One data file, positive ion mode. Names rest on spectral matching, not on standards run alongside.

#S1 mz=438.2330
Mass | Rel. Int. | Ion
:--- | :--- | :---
57.034 | 4 | 
61.029 | 4 | C2H5O2+
67.055 | 27 | C5H7+
69.034 | 8 | C4H5O+
73.029 | 42 | C3H5O2+
81.070 | 5 | C6H9+
85.029 | 40 | C4H5O2+
97.029 | 31 | C5H5O2+
107.086 | 3 | 
109.029 | 4 | 
109.101 | 100 | C8H13+
115.039 | 30 | C5H7O3+
121.101 | 3 | 
127.039 | 23 | C6H7O3+
133.049 | 34 | C5H9O4+
145.049 | 41 | C6H9O4+
149.096 | 3 | 
150.075 | 5 | C5H12NO4+
163.060 | 12 | C6H11O5+
223.061 | 5 | C11H11O5+
241.070 | 8 | 
259.081 | 9 | 
-> C19H36NO10+; most likely C19H32O10 as [M+NH4]+. No structure assigned. Class: Fatty Acyls. (p = 1.00). Retention 4.7 min.
Possible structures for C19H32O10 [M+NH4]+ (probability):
  C=CC(CCC=CC)OC1OC(COC2OCC(O)C(O)C2O)C(O)C(O)C1O (in silico): 13%
  none of these: 87%

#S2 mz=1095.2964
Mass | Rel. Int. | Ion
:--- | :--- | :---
91.055 | 2 | 
119.049 | 4 | 
145.028 | 7 | C9H5O2+
147.044 | 100 | C9H7O2+
165.054 | 6 | C9H9O3+
177.054 | 59 | C10H9O3+
287.055 | 50 | C15H11O6+
291.086 | 8 | C15H15O6+
309.097 | 6 | C15H17O7+
339.106 | 4 | 
449.107 | 8 | C21H21O11+
-> Ion formula C52H55O26+; adduct and structure open. Class: Flavonoids. (p = 1.00). Retention 4.7 min.

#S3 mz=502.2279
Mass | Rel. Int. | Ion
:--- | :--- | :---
85.029 | 7 | C4H5O2+
97.029 | 1 | 
127.039 | 3 | 
145.050 | 2 | 
191.033 | 2 | 
195.029 | 2 | 
205.086 | 11 | C12H13O3+
207.029 | 1 | 
231.065 | 5 | C13H11O4+
247.096 | 12 | C14H15O4+
249.075 | 100 | C13H13O5+
259.132 | 2 | 
261.148 | 3 | 
267.085 | 1 | 
287.127 | 17 | 
305.138 | 48 | C17H21O5+ (C6H15NO6 lost)
392.192 | 1 | 
467.191 | 5 | C23H31O10+ (H2O + NH3 lost)
-> C23H36NO11+; most likely C23H32O11 as [M+NH4]+. No structure assigned. (p = 0.96). Retention 4.8 min.

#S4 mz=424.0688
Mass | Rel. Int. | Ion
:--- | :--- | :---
88.040 | 14 | C3H6NO2+
153.018 | 96 | C7H5O4+
155.016 | 8 | C7H7O2S+
183.011 | 4 | 
194.026 | 6 | C9H8NO2S+
194.044 | 8 | C9H8NO4+
240.032 | 100 | C10H10NO4S+ (C8H8O5 lost)
254.047 | 3 | 
255.032 | 5 | C11H11O5S+ (C7H7NO4 lost)
261.020 | 4 | 
271.005 | 3 | 
272.058 | 11 | C11H14NO5S+ (C7H4O4 lost)
279.032 | 14 | C13H11O5S+ (C5H7NO4 lost)
287.055 | 2 | 
307.026 | 12 | C14H11O6S+ (C4H7NO3 lost)
317.011 | 70 | C15H9O6S+ (C3H9NO3 lost)
319.026 | 22 | C15H11O6S+ (C3H7NO3 lost)
335.022 | 8 | C15H11O7S+ (C3H7NO2 lost)
342.043 | 2 | 
343.026 | 4 | 
406.059 | 14 | C18H16NO8S+ (H2O lost)
424.070 | 5 | C18H18NO9S+ precursor
-> C18H18NO9S+; most likely C18H17NO9S as [M+H]+. No structure assigned. (p = 0.96). Retention 4.0 min.
Possible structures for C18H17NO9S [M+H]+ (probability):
  NC(CSc1c(C2Oc3cc(O)cc(O)c3C(=O)C2O)ccc(O)c1O)C(=O)O (in silico): 11%
  NC(CSc1cc(C2Oc3cc(O)cc(O)c3C(=O)C2O)cc(O)c1O)C(=O)O (in silico): 3%
  none of these: 86%

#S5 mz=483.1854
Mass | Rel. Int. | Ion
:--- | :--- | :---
85.029 | 7 | C4H5O2+
127.039 | 3 | 
145.050 | 3 | 
153.127 | 8 | C10H17O+
154.131 | 5 | 
205.049 | 4 | 
207.028 | 70 | C10H7O5+
217.087 | 4 | 
221.081 | 3 | 
223.060 | 6 | C11H11O5+
235.096 | 8 | C13H15O4+
245.080 | 20 | C14H13O4+
247.059 | 2 | 
249.075 | 9 | 
261.111 | 4 | 
263.091 | 100 | C14H15O5+
265.070 | 19 | C13H13O6+
275.128 | 2 | 
303.123 | 11 | C17H19O5+ (C6H12O6 lost)
321.133 | 14 | C17H21O6+ (C6H10O5 lost)
425.143 | 6 | C20H25O10+ (C3H6O lost)
483.185 | 8 | C23H31O11+ precursor
-> Best ion formula, uncertain: C23H31O11+. (p = 0.89). Retention 4.4 min.

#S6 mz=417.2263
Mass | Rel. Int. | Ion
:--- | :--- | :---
145.101 | 3 | C11H13+
147.117 | 3 | C11H15+
157.102 | 1 | C12H13+
161.132 | 2 | C12H17+
171.116 | 1 | C13H15+
185.132 | 1 | C14H17+
201.164 | 2 | C15H21+
211.148 | 1 | C16H19+
239.179 | 3 | C18H23+ (C6H10O6 lost)
249.163 | 1 | C19H21+ (C5H12O6 lost)
257.189 | 1 | C18H25O+ (C6H8O5 lost)
275.179 | 1 | C21H23+ (C3H10O6 lost)
289.194 | 1 | 
307.206 | 1 | C22H27O+ (C2H6O5 lost)
317.190 | 3 | C23H25O+ (CH8O5 lost)
335.200 | 15 | C23H27O2+ (CH6O4 lost)
345.184 | 4 | C24H25O2+ (H8O4 lost)
353.211 | 6 | C23H29O3+ (CH2O2 + H2O lost)
363.195 | 12 | C24H27O3+ (3 H2O lost)
381.205 | 3 | C24H29O4+ (2 H2O lost)
399.215 | 2 | 
417.226 | 100 | C24H33O6+ precursor
-> Ion formula C24H33O6+; adduct and structure open. Class: Steroids and steroid derivatives. (p = 1.00). Retention 4.7 min.

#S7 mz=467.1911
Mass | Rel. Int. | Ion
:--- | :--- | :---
69.034 | 2 | 
85.029 | 10 | C4H5O2+
97.029 | 2 | 
127.039 | 3 | 
145.049 | 3 | 
191.034 | 2 | 
195.028 | 2 | 
205.086 | 13 | C12H13O3+
207.029 | 1 | 
231.065 | 2 | 
247.096 | 11 | C14H15O4+
249.075 | 100 | C13H13O5+
259.132 | 2 | 
261.148 | 2 | 
267.085 | 1 | 
287.127 | 15 | C17H19O4+ (C6H12O6 lost)
305.138 | 46 | C17H21O5+ (C6H10O5 lost)
467.190 | 7 | C23H31O10+ precursor
-> Ion formula C23H31O10+; adduct and structure open. (p = 0.98). Retention 4.8 min.

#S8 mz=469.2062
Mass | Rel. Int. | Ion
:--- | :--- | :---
85.029 | 6 | C4H5O2+
97.029 | 2 | 
127.039 | 2 | 
145.049 | 3 | 
195.028 | 27 | C9H7O5+
207.101 | 4 | 
209.044 | 1 | 
213.039 | 5 | C9H9O6+
233.081 | 3 | 
251.091 | 100 | C13H15O5+
289.143 | 4 | 
307.153 | 13 | C17H23O5+ (C6H10O5 lost)
413.144 | 1 | 
469.206 | 5 | C23H33O10+ precursor
-> Best ion formula, uncertain: C23H33O10+. (p = 0.88). Retention 4.4 min.

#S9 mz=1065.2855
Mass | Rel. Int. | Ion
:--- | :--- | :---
91.055 | 2 | 
119.049 | 4 | C8H7O+
147.044 | 100 | C9H7O2+
165.054 | 4 | C9H9O3+
287.054 | 53 | C15H11O6+
291.086 | 5 | C15H15O6+
309.096 | 5 | 
449.108 | 10 | C21H21O11+
724.865 | 1 | 
750.831 | 1 | 
755.326 | 1 | 
886.820 | 1 | 
-> Ion formula C51H53O25+; adduct and structure open. Class: Flavonoids. (p = 0.98). Retention 4.5 min.

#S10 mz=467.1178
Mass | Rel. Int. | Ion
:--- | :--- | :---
81.034 | 2 | 
85.029 | 7 | 
97.029 | 4 | 
123.044 | 16 | C7H7O2+
127.039 | 3 | 
145.049 | 3 | 
149.023 | 15 | C8H5O3+
153.018 | 66 | C7H5O4+
167.034 | 5 | 
179.034 | 4 | 
195.028 | 28 | C9H7O5+
231.064 | 15 | 
249.076 | 4 | 
259.060 | 100 | C14H11O5+
283.059 | 3 | 
287.055 | 49 | C15H11O6+ (C6H12O6 lost)
301.071 | 4 | 
305.065 | 94 | C15H13O7+ (C6H10O5 lost)
305.137 | 6 | 
325.070 | 4 | 
383.073 | 2 | 
433.486 | 3 | 
-> Level 2: Taxifolin 7-glucoside | C21H22O12 | [M+H]+ | O=C1c2c(O)cc(OC3OC(CO)C(O)C(O)C3O)cc2OC(c2ccc(O)c(O)c2)C1O No standard was run, so an isomer is possible. Compound class: Phenylpropanoids and polyketides > Flavonoids. Retention 4.1 min.

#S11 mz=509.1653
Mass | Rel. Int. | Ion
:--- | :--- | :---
69.034 | 3 | 
85.029 | 18 | C4H5O2+
97.029 | 6 | C5H5O2+
127.039 | 5 | C6H7O3+
137.060 | 47 | C8H9O2+
145.050 | 4 | 
155.070 | 6 | C8H11O3+
161.023 | 13 | C9H5O3+
181.049 | 24 | C9H9O4+
193.049 | 7 | C10H9O4+
223.059 | 2 | 
269.080 | 3 | 
273.111 | 29 | C16H17O4+
286.085 | 4 | 
291.088 | 2 | 
300.099 | 2 | 
301.106 | 58 | C17H17O5+
301.140 | 4 | 
315.053 | 2 | 
329.101 | 22 | C18H17O6+ (C6H12O6 lost)
347.075 | 100 | C17H15O8+ (C7H14O4 lost)
347.113 | 37 | C18H19O7+ (C6H10O5 lost)
-> C24H29O12+; most likely C24H28O12 as [M+H]+. No structure assigned. (p = 0.97). Retention 4.8 min.

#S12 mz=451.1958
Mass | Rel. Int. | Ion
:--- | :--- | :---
85.029 | 7 | C4H5O2+
97.029 | 2 | 
127.039 | 3 | 
145.049 | 3 | 
233.080 | 100 | C13H13O4+
251.091 | 4 | 
261.148 | 4 | 
289.143 | 59 | C17H21O4+ (C6H10O5 lost)
451.195 | 12 | C23H31O9+ precursor
-> Best ion formula, uncertain: C23H31O9+. (p = 0.89). Retention 4.8 min.

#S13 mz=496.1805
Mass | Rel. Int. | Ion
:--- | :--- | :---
67.002 | 1 | 
69.003 | 1 | 
85.029 | 2 | 
107.049 | 4 | C7H7O+
127.039 | 2 | 
149.023 | 5 | C8H5O3+
153.018 | 24 | C7H5O4+
159.009 | 1 | 
195.028 | 4 | C9H7O5+
215.071 | 3 | 
223.778 | 1 | 
243.065 | 32 | C14H11O4+
245.265 | 2 | 
271.059 | 22 | C15H11O5+
289.070 | 100 | C15H13O6+
334.063 | 3 | 
437.995 | 1 | 
-> C23H30NO11+; most likely C23H26O11 as [M+NH4]+. No structure assigned. Class: Flavonoids. (p = 0.96). Retention 4.4 min.

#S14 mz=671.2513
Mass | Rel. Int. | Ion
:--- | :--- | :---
185.042 | 3 | 
217.011 | 1 | 
273.073 | 1 | 
291.082 | 1 | 
329.136 | 2 | 
347.146 | 4 | C17H24NaO6+
379.063 | 4 | 
435.126 | 5 | C19H24NaO10+
453.136 | 1 | 
465.207 | 4 | 
473.181 | 1 | 
491.189 | 25 | C23H32NaO10+ (C6H12O6 lost)
509.199 | 100 | C23H34NaO11+ (C6H10O5 lost)
671.251 | 21 | C29H44NaO16+ precursor
-> C29H44NaO16+; most likely C29H44O16 as [M+Na]+. No structure assigned. (p = 0.98). Retention 4.2 min.

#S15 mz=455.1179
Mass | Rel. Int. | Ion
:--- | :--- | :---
69.034 | 1 | 
81.034 | 3 | 
85.029 | 4 | C4H5O2+
97.029 | 4 | 
103.039 | 2 | 
109.029 | 4 | 
127.039 | 6 | C6H7O3+
141.055 | 24 | C7H9O3+
145.049 | 2 | 
153.018 | 100 | C7H5O4+
165.054 | 3 | 
171.029 | 17 | C7H7O5+
183.065 | 6 | C9H11O4+
195.028 | 1 | 
207.065 | 4 | C11H11O4+
213.039 | 1 | 
231.065 | 7 | C13H11O4+
237.040 | 1 | 
249.075 | 4 | C13H13O5+
255.050 | 4 | C11H11O7+
297.060 | 17 | C13H13O8+ (C7H10O4 lost)
315.071 | 5 | C13H15O9+ (C7H8O3 lost)
-> C20H23O12+; most likely C20H22O12 as [M+H]+. No structure assigned. Class: Organooxygen compounds. (p = 1.00). Retention 4.0 min.
Possible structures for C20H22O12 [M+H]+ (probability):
  COc1cc(O)cc(OC2OC(COC(=O)c3cc(O)c(O)c(O)c3)C(O)C(O)C2O)c1: 44%
  COc1cc(OC2OC(COC(=O)c3cc(O)c(O)c(O)c3)C(O)C(O)C2O)ccc1O: 4%
  none of these: 52%

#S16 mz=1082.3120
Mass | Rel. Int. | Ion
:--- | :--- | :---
75.041 | 3 | 
86.000 | 3 | 
91.055 | 3 | 
118.868 | 3 | 
119.049 | 3 | 
147.044 | 100 | C9H7O2+
148.047 | 12 | 
165.054 | 7 | C9H9O3+
208.924 | 3 | 
287.054 | 15 | C15H11O6+
291.087 | 5 | C15H15O6+
303.050 | 19 | C15H11O7+
304.052 | 9 | 
309.097 | 10 | C15H17O7+
404.164 | 3 | 
449.108 | 4 | 
-> C51H56NO25+; most likely C51H52O25 as [M+NH4]+. No structure assigned. Class: Flavonoids. (p = 0.90). Retention 4.6 min.
Possible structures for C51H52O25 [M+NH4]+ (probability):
  O=C(C=Cc1ccc(O)cc1)OCC1OC(OC2C(Oc3c(-c4ccc(O)cc4)oc4cc(OC5OC(CO)C(O)C(O)C5O)cc(O)c4c3=O)OC(COC(=O)C=Cc3ccc(O)cc3)C(O)C2O)C(O)C(O)C1O (in silico): 17%
  none of these: 83%

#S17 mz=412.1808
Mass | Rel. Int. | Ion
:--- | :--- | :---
69.034 | 8 | C4H5O+
85.029 | 69 | C4H5O2+
87.008 | 9 | C3H3O3+
87.081 | 12 | C5H11O+
88.002 | 6 | 
97.029 | 23 | C5H5O2+
99.045 | 10 | C5H7O2+
105.019 | 68 | C3H5O4+
109.029 | 16 | C6H5O2+
127.039 | 100 | C6H7O3+
145.050 | 37 | C6H9O4+
147.029 | 7 | C5H7O5+
147.101 | 10 | C7H15O3+
159.028 | 24 | C6H7O5+
159.176 | 6 | 
231.050 | 23 | 
-> C16H30NO11+; most likely C16H26O11 as [M+NH4]+. No structure assigned. (p = 0.96). Retention 4.7 min.

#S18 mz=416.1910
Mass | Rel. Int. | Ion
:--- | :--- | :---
69.034 | 3 | 
69.071 | 6 | C5H9+
73.065 | 2 | 
85.029 | 26 | C4H5O2+
97.029 | 8 | C5H5O2+
123.044 | 9 | C7H7O2+
127.039 | 9 | C6H7O3+
145.049 | 11 | C6H9O4+
151.039 | 12 | C8H7O3+
153.054 | 12 | C8H9O3+
163.039 | 9 | C9H7O3+
165.055 | 6 | C9H9O3+
169.049 | 58 | C8H9O4+
173.096 | 3 | 
175.112 | 2 | 
179.070 | 7 | C10H11O3+
180.086 | 3 | 
181.049 | 76 | C9H9O4+
191.106 | 100 | C12H15O2+
201.091 | 3 | 
219.101 | 77 | C13H15O3+ (C6H15NO6 lost)
237.112 | 34 | C13H17O4+ (C6H13NO5 lost)
-> C19H30NO9+; most likely C19H26O9 as [M+NH4]+. No structure assigned. Class: Organooxygen compounds. (p = 0.99). Retention 4.3 min.

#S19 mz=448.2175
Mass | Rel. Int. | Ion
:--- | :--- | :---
125.060 | 11 | C7H9O2+
143.070 | 10 | C7H11O3+
145.101 | 16 | C11H13+
147.116 | 8 | C11H15+
149.925 | 6 | 
163.111 | 100 | C11H15O+
169.041 | 6 | 
173.096 | 33 | C12H13O+
187.111 | 18 | C13H15O+
191.107 | 36 | C12H15O2+
205.122 | 21 | C13H17O2+
215.107 | 25 | C14H15O2+
227.127 | 7 | 
233.117 | 81 | C14H17O3+
251.126 | 10 | 
269.138 | 13 | C14H21O5+ (C6H13NO5 lost)
376.912 | 7 | 
-> C20H34NO10+; most likely C20H30O10 as [M+NH4]+. No structure assigned. (p = 0.96). Retention 4.8 min.
Possible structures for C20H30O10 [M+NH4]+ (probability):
  CC(C=CC(=O)O)=CC=CCC(OC1OC(CO)C(O)C(O)C1O)C(C)CC(=O)O: 41%
  none of these: 59%

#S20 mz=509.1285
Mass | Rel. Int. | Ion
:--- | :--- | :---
85.029 | 13 | C4H5O2+
91.040 | 2 | 
97.029 | 3 | 
127.039 | 6 | C6H7O3+
137.059 | 38 | C8H9O2+
145.050 | 3 | 
155.070 | 5 | C8H11O3+
161.023 | 9 | C9H5O3+
165.054 | 3 | 
181.049 | 22 | C9H9O4+
193.049 | 11 | C10H9O4+
195.065 | 2 | 
199.060 | 2 | 
223.059 | 3 | 
269.079 | 1 | 
273.111 | 21 | C16H17O4+
286.083 | 3 | 
300.100 | 2 | 
301.106 | 71 | C17H17O5+
329.101 | 31 | C18H17O6+ (C5H8O7 lost)
347.075 | 100 | C17H15O8+ (C6H10O5 lost)
347.113 | 75 | C18H19O7+ (C5H6O6 lost)
-> C23H25O13+; most likely C23H24O13 as [M+H]+. No structure assigned. Class: Flavonoids. (p = 0.98). Retention 4.8 min.
Possible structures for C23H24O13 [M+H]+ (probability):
  Syringetin-3-O-glucoside, COc1cc(-c2oc3cc(O)cc(O)c3c(=O)c2OC2OC(CO)C(O)C(O)C2O)cc(OC)c1O: 13%
  none of these: 87%

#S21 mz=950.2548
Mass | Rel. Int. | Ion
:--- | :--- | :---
85.029 | 1 | 
123.045 | 1 | 
149.023 | 1 | 
153.018 | 10 | C7H5O4+
195.029 | 4 | C9H7O5+
231.065 | 1 | 
259.060 | 14 | C14H11O5+
287.055 | 11 | C15H11O6+
305.065 | 100 | C15H13O7+
-> C42H48NO24+; most likely C42H44O24 as [M+NH4]+. No structure assigned. Class: Flavonoids. (p = 0.98). Retention 4.1 min.

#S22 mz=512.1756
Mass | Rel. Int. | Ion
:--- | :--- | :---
123.044 | 2 | 
149.023 | 3 | 
153.018 | 18 | C7H5O4+
195.029 | 10 | C9H7O5+
231.066 | 2 | 
259.059 | 32 | C14H11O5+
287.055 | 17 | C15H11O6+
305.065 | 100 | C15H13O7+
337.371 | 2 | 
-> Best ion formula, uncertain: C23H30NO12+. (p = 0.72). Retention 4.1 min.

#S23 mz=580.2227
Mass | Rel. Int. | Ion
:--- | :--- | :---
69.070 | 13 | C5H9+
85.029 | 7 | C4H5O2+
97.029 | 2 | 
127.039 | 3 | 
139.039 | 25 | C7H7O3+
145.049 | 4 | 
171.029 | 9 | C7H7O5+
183.029 | 53 | C8H7O5+
195.102 | 3 | 
221.080 | 31 | C12H13O4+
239.091 | 100 | C12H15O5+
345.080 | 2 | 
383.131 | 1 | 
-> C24H38NO15+; most likely C24H34O15 as [M+NH4]+. No structure assigned. (p = 0.99). Retention 4.3 min.

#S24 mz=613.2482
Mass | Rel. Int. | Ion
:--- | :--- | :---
69.034 | 2 | 
79.033 | 1 | 
84.111 | 1 | 
85.029 | 12 | C4H5O2+
91.040 | 2 | 
97.029 | 4 | 
109.029 | 2 | 
127.039 | 6 | C6H7O3+
132.074 | 2 | 
145.049 | 8 | C6H9O4+
224.019 | 2 | 
233.081 | 89 | C13H13O4+
251.091 | 3 | 
261.148 | 5 | C16H21O3+
287.054 | 6 | 
288.058 | 5 | 
289.061 | 5 | 
289.143 | 100 | C17H21O4+
439.695 | 2 | 
451.195 | 21 | C23H31O9+ (C6H10O5 lost)
548.361 | 2 | 
613.245 | 6 | C29H41O14+ precursor
-> Ion formula C29H41O14+; adduct and structure open. (p = 0.99). Retention 4.3 min.

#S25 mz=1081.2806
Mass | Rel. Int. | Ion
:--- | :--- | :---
135.044 | 3 | 
145.028 | 1 | 
147.044 | 41 | C9H7O2+
163.039 | 100 | C9H7O3+
181.049 | 4 | 
287.054 | 52 | C15H11O6+
303.049 | 1 | 
307.080 | 7 | 
309.096 | 4 | 
325.092 | 6 | C15H17O8+
449.107 | 7 | C21H21O11+
-> Ion formula C51H53O26+; adduct and structure open. Class: Flavonoids. (p = 0.99). Retention 4.5 min.

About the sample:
Source: Adromischus cristatus
MS platform: Orbitrap Fusion
Study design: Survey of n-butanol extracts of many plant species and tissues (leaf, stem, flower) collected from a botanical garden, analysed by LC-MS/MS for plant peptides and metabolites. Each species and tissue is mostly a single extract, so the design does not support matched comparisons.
Material: flower
Setting: botanical garden, adult live plants
Data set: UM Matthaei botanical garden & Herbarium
